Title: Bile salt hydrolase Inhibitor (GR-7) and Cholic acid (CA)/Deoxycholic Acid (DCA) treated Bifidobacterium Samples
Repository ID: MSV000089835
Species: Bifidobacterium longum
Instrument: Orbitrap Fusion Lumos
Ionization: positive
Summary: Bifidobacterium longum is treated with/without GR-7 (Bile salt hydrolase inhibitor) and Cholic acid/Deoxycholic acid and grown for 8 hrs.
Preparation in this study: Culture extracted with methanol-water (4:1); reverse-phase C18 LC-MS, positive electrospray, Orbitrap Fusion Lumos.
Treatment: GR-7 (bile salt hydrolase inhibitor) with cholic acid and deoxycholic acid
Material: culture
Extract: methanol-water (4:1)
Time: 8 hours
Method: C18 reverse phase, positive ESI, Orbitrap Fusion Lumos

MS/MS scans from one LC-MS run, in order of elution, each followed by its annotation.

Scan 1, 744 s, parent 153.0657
153.066:100[C7H9N2O2+ (precursor)] 92.049:43[C6H6N+] 110.060:14 126.055:14 108.044:13[C6H6NO+] 80.049:12[C5H6N+] 53.039:12[C4H5+] 96.044:7 136.039:5[C7H6NO2+] 84.044:5[C4H6NO+] 95.013:3[C5H3O2+] 65.039:3 70.029:3 67.042:3 78.034:3[C5H4N+] 85.032:2 110.065:2 52.962:2
Annotation: Level 3: C7H8N2O2 | [M+H]+ | Cn1ccc(=O)c(C(=N)O)c1 or isomer The isomer N1-Methyl-2-pyridone-5-carboxamide (Cn1cc(C(=N)O)ccc1=O) fits about as well. Belongs to Organoheterocyclic compounds > Pyridines and derivatives.

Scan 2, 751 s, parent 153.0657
153.066:100[C7H9N2O2+ (precursor)] 92.049:33[C6H6N+] 126.055:16 108.044:12[C6H6NO+] 110.060:11 53.039:8[C4H5+] 80.049:7[C5H6N+] 136.040:5[C7H6NO2+] 96.044:4 95.013:3[C5H3O2+] 67.042:2 135.055:2 78.034:2[C5H4N+] 95.060:2 84.044:2[C4H6NO+] 125.071:2 137.107:2 116.960:2
Annotation: Level 3: C7H8N2O2 | [M+H]+ | Cn1ccc(=O)c(C(=N)O)c1 or isomer. Belongs to Organoheterocyclic compounds / Pyridines and derivatives.

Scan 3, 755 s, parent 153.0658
153.066:100[C7H9N2O2+ (precursor)] 92.049:34[C6H6N+] 126.055:15 108.044:13[C6H6NO+] 53.039:12[C4H5+] 80.049:12[C5H6N+] 110.060:11 96.044:5 136.040:4[C7H6NO2+] 84.044:3[C4H6NO+] 95.013:3[C5H3O2+] 122.024:2 135.092:2 65.039:2 58.065:2 139.012:2 84.081:2 51.982:2
Annotation: [M+H]+ of C7H8N2O2; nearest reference C(=N)(O)c1cn(C)ccc1=O, or a close isomer. Class: Pyridines and derivatives.

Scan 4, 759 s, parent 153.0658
153.066:100[C7H9N2O2+ (precursor)] 92.049:36[C6H6N+] 108.044:15[C6H6NO+] 126.055:14 110.060:14 53.039:12[C4H5+] 80.049:10[C5H6N+] 96.044:7 67.042:4 78.034:3[C5H4N+] 84.044:3[C4H6NO+] 136.039:3[C7H6NO2+] 67.018:2[C4H3O+] 68.049:2[C4H6N+] 108.906:2 91.054:2 107.904:2 59.054:2
Annotation: Level 3: C7H8N2O2 | [M+H]+ | Cn1ccc(=O)c(C(=N)O)c1 or isomer Alternative with the same formula: N1-Methyl-2-pyridone-5-carboxamide (Cn1cc(C(=N)O)ccc1=O). (Pyridines and derivatives)

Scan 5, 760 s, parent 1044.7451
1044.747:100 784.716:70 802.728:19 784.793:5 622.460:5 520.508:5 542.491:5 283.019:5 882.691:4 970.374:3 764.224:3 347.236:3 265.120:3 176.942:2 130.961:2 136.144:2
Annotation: Not annotated.

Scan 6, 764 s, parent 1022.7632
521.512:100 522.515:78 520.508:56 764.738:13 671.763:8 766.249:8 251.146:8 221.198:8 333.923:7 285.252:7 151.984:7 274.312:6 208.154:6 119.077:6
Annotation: No annotation.

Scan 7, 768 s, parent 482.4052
283.175:100[C12H27O7+] 133.086:45 89.060:44 177.112:17 465.379:9[C25H53O7+] 239.150:4 195.123:4 345.412:3 164.840:2 186.014:2 103.092:2
Annotation: Ion C25H56NO7+, likely [M+NH4]+ of C25H52O7; structure open. Likely class: Organooxygen compounds. Estimated probability 0.91.
Structure candidates for C25H52O7 [M+NH4]+, most likely first: CCCCCCCCCCCCCOCCOCCOCCOCCOCCOCCO, p=0.28 | CCCCCCCCCCCC(C)OCCOCCOCCOCCOCCOCCO (in silico), p=0.06 | other, p=0.66

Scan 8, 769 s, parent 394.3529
195.123:100[C8H19O5+] 89.060:52 133.086:31 377.327:9 177.112:7 394.348:7[C21H48NO5+ (precursor)] 151.096:6[C6H15O4+] 189.879:5 313.753:4 315.312:4 94.031:4 135.176:4 71.064:4 86.100:4
Annotation: Ion C21H48NO5+, likely [M+NH4]+ of C21H44O5; structure open. Likely class: Organooxygen compounds. Estimated probability 0.96.
Structure candidates for C21H44O5 [M+NH4]+, most likely first: 2-[2-[2-(2-tridecoxyethoxy)ethoxy]ethoxy]ethanol, CCCCCCCCCCCCCOCCOCCOCCOCCO, p=0.13 | 2-[2-[2-(2-tridecan-7-yloxyethoxy)ethoxy]ethoxy]ethanol, CCCCCCC(CCCCCC)OCCOCCOCCOCCO, p=0.06 | CCCCCCCCCCCC(C)OCCOCCOCCOCCO (in silico), p=0.04 | other, p=0.77

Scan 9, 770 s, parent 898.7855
601.519:100[C39H69O4+] 599.503:83[C39H67O4+] 626.855:13 879.213:12 208.228:11 432.499:11 267.775:10 260.029:9 154.962:8 95.086:7[C7H11+] 105.876:7 132.899:6 93.058:6
Annotation: Level 3: TG 54:5 | C57H100O6 | [M+NH4]+.

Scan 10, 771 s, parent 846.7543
575.503:100[C37H67O4+] 549.488:92[C35H65O4+] 573.487:70[C37H65O4+] 547.471:42[C35H63O4+] 661.613:28[C43H81O4+] 601.520:27[C39H69O4+] 95.086:18[C7H11+] 520.508:15[C34H66NO2+] 566.962:12 263.236:12[C18H31O+] 268.974:11 667.964:11 531.756:11 257.999:10 167.048:10 600.213:10 336.868:10 92.035:5
Annotation: [M+NH4]+ of TG 50:3, C53H96O6 (rule-based lipid annotation).

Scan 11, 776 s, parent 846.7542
575.503:100[C37H67O4+] 549.487:83[C35H65O4+] 573.488:72[C37H65O4+] 661.612:58[C43H81O4+] 547.472:54[C35H63O4+] 601.519:32[C39H69O4+] 424.836:12 643.773:12 434.199:12 417.487:12 95.085:12[C7H11+] 206.934:11 197.852:10 154.003:9 121.101:7[C9H13+] 93.859:7 94.096:5
Annotation: [M+NH4]+ of TG 50:3, C53H96O6 (rule-based lipid annotation). Sum composition; the individual chains are not resolved.

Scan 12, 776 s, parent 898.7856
601.519:100[C39H69O4+] 599.503:68[C39H67O4+] 881.759:8[C57H101O6+] 263.237:7[C18H31O+] 95.085:7[C7H11+] 683.724:5 714.116:4 470.020:4 896.235:4 430.825:3 203.042:3 109.101:3 180.980:3 138.047:3 131.967:3 143.992:3 142.897:3
Annotation: Level 3: TG 54:5 | C57H100O6 | [M+NH4]+. Only the total of carbons and double bonds is known.

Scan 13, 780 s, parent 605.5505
605.551:100[C39H73O4+ (precursor)] 95.085:8[C7H11+] 83.085:6[C6H11+] 81.070:6[C6H9+] 109.101:4[C8H13+] 265.253:4[C18H33O+] 123.117:3[C9H15+] 267.268:3[C18H35O+] 111.117:3[C8H15+] 327.069:3 282.745:2 408.682:2 189.117:2 184.948:2 346.286:2[C23H38O2+•]
Annotation: Composition C39H73O4+; not identified further. Likely class: Glycerolipids. Estimated probability 0.94.

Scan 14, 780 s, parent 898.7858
601.519:100[C39H69O4+] 599.503:74[C39H67O4+] 881.761:11[C57H101O6+] 95.085:9[C7H11+] 733.749:6 608.486:6 333.988:5 223.138:5 547.907:5 135.116:4[C10H15+] 150.959:4 121.101:4[C9H13+] 162.920:4 113.112:4 93.070:3 102.123:3 97.115:2
Annotation: triacylglycerol; TG 54:5; C57H100O6; [M+NH4]+. Only the total of carbons and double bonds is known.

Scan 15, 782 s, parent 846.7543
575.503:100[C37H67O4+] 549.488:78[C35H65O4+] 573.487:70[C37H65O4+] 661.611:42[C43H81O4+] 547.473:33[C35H63O4+] 601.520:18[C39H69O4+] 95.085:14[C7H11+] 386.697:12 433.310:10[C30H41O2+] 218.814:10 238.088:9 200.054:9[C8H10NO5+] 208.036:9 133.145:8 118.100:7 125.890:7 99.985:5
Annotation: triacylglycerol; TG 50:3; C53H96O6; [M+NH4]+. Only the total of carbons and double bonds is known.

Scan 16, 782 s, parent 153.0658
153.066:100[C7H9N2O2+ (precursor)] 92.049:38[C6H6N+] 126.055:15 80.049:13[C5H6N+] 110.060:12 108.044:11[C6H6NO+] 53.039:8[C4H5+] 96.044:5 136.039:5[C7H6NO2+] 95.013:3[C5H3O2+] 84.044:3[C4H6NO+] 67.042:3 122.024:2 78.034:2[C5H4N+] 135.091:2 134.025:2
Annotation: C7H8N2O2, [M+H]+: Cn1ccc(=O)c(C(=N)O)c1 or an isomer (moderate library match). (Organoheterocyclic compounds / Pyridines and derivatives)

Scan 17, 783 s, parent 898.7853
601.519:100[C39H69O4+] 599.503:57[C39H67O4+] 95.085:9[C7H11+] 881.761:8[C57H101O6+] 580.676:4 263.238:4 121.101:4[C9H13+] 93.070:4[C7H9+] 151.148:4 477.740:4 123.116:4 187.237:3 109.101:3 142.907:3 124.099:3 141.893:3
Annotation: [M+NH4]+ of TG 54:5, C57H100O6 (rule-based lipid annotation).

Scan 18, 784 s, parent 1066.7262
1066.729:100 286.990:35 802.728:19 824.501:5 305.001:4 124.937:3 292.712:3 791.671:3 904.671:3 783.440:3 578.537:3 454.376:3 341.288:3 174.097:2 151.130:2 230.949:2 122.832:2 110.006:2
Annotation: Unknown.

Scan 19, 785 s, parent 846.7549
575.503:100[C37H67O4+] 549.488:73[C35H65O4+] 573.487:63[C37H65O4+] 661.613:44[C43H81O4+] 547.471:31[C35H63O4+] 601.519:26[C39H69O4+] 392.918:11 95.085:10[C7H11+] 798.690:10 196.184:9 360.233:9 221.059:9 197.169:9 183.798:9 535.981:9 204.878:9 223.267:7 109.101:7[C8H13+]
Annotation: triacylglycerol; TG 50:3; C53H96O6; [M+NH4]+.

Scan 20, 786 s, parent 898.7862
601.519:100[C39H69O4+] 599.503:70[C39H67O4+] 881.759:16[C57H101O6+] 95.085:10[C7H11+] 603.536:8 121.101:7[C9H13+] 265.252:6[C18H33O+] 93.070:6[C7H9+] 260.147:6 512.492:5 309.668:4 172.219:4 142.007:3 135.892:3 109.101:3 102.963:3 97.077:3
Annotation: Lipid: TG 54:5 (C57H100O6, [M+NH4]+).

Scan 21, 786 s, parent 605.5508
605.551:100[C39H73O4+ (precursor)] 95.085:11[C7H11+] 81.070:8[C6H9+] 97.101:4[C7H13+] 109.101:4[C8H13+] 83.086:4[C6H11+] 265.252:4[C18H33O+] 177.128:4[C12H17O+] 340.325:3 111.117:3[C8H15+] 264.168:3 123.116:3[C9H15+] 532.471:3 491.705:3 239.262:3 353.345:3
Annotation: Composition C39H73O4+; not identified further. Estimated probability 0.93.

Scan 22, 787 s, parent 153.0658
153.066:100[C7H9N2O2+ (precursor)] 92.049:48[C6H6N+] 126.055:18[C6H8NO2+] 108.044:16[C6H6NO+] 110.060:16[C6H8NO+] 80.049:13[C5H6N+] 53.039:10[C4H5+] 96.044:6[C5H6NO+] 84.044:4[C4H6NO+] 95.013:4[C5H3O2+] 136.039:4[C7H6NO2+] 122.023:3[C6H4NO2+] 65.038:3[C5H5+] 67.042:3 78.034:3[C5H4N+] 135.055:2[C7H7N2O+] 55.054:2[C4H7+] 67.018:2[C4H3O+]
Annotation: N1-Methyl-2-pyridone-5-carboxamide, Cn1cc(C(N)=O)ccc1=O or a close isomer (C7H8N2O2, [M+H]+). Likely class: Pyridines and derivatives. Estimated probability 0.96.
Structure candidates for C7H8N2O2 [M+H]+, most likely first: N1-Methyl-2-pyridone-5-carboxamide, Cn1cc(C(N)=O)ccc1=O, p=0.48 | other, p=0.52

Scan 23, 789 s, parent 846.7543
575.503:100[C37H67O4+] 573.488:80[C37H65O4+] 549.488:77[C35H65O4+] 547.471:41[C35H63O4+] 661.611:36[C43H81O4+] 601.519:28[C39H69O4+] 95.085:15[C7H11+] 741.933:11 505.424:11[C32H57O4+] 228.287:10 413.223:10 517.199:10 829.145:10 649.348:10 767.698:9 225.770:9 265.164:9[C12H25O6+] 811.156:9
Annotation: Lipid: TG 50:3 (C53H96O6, [M+NH4]+). Sum composition; the individual chains are not resolved.

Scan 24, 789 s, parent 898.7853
601.520:100[C39H69O4+] 599.504:61[C39H67O4+] 881.760:8[C57H101O6+] 95.085:7[C7H11+] 339.290:6[C21H39O3+] 601.465:5 263.237:5[C18H31O+] 109.101:4[C8H13+] 603.536:4 107.085:4 576.658:4 688.601:4 93.070:3 555.185:3 299.859:3 206.142:3 279.331:3 118.137:3
Annotation: Lipid: TG 54:5 (C57H100O6, [M+NH4]+).

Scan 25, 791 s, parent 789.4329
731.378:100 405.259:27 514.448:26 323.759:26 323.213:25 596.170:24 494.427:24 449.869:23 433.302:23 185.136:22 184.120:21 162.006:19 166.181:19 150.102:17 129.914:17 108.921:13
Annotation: No annotation.

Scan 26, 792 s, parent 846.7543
575.503:100[C37H67O4+] 573.487:78[C37H65O4+] 549.487:73[C35H65O4+] 547.472:41[C35H63O4+] 661.610:32 601.519:25[C39H69O4+] 95.085:14[C7H11+] 829.724:10 701.531:9 504.316:9 744.737:8 710.684:8 448.793:8 437.918:8 221.797:7 154.125:7 135.117:7[C10H15+] 211.116:6
Annotation: Lipid: TG 50:3 (C53H96O6, [M+NH4]+). Sum composition; the individual chains are not resolved.

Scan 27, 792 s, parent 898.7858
601.520:100[C39H69O4+] 599.504:62[C39H67O4+] 881.759:12[C57H101O6+] 603.536:7 95.085:7[C7H11+] 109.101:4[C8H13+] 263.237:4[C18H31O+] 93.070:3 292.728:3 135.117:3 312.130:3 239.244:3 245.227:2 213.881:2 222.904:2 107.086:2 150.824:2
Annotation: Level 3: TG 54:5 | C57H100O6 | [M+NH4]+.

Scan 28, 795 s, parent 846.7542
575.504:100[C37H67O4+] 573.487:84[C37H65O4+] 549.488:76[C35H65O4+] 547.471:40[C35H63O4+] 661.613:39[C43H81O4+] 601.519:16[C39H69O4+] 95.085:13[C7H11+] 265.953:8 207.011:8 148.895:7 203.205:7 238.754:7 109.101:6[C8H13+] 95.006:4
Annotation: Level 3: TG 50:3 | C53H96O6 | [M+NH4]+.

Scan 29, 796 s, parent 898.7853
601.520:100[C39H69O4+] 599.504:62[C39H67O4+] 881.759:6[C57H101O6+] 95.085:5[C7H11+] 109.101:4[C8H13+] 263.236:4[C18H31O+] 121.101:3 603.537:3 93.070:3 418.280:3 854.510:3 135.116:3 492.147:2 293.333:2 149.133:2 315.090:2 475.867:2 263.156:2
Annotation: Lipid: TG 54:5 (C57H100O6, [M+NH4]+). Sum composition; the individual chains are not resolved.
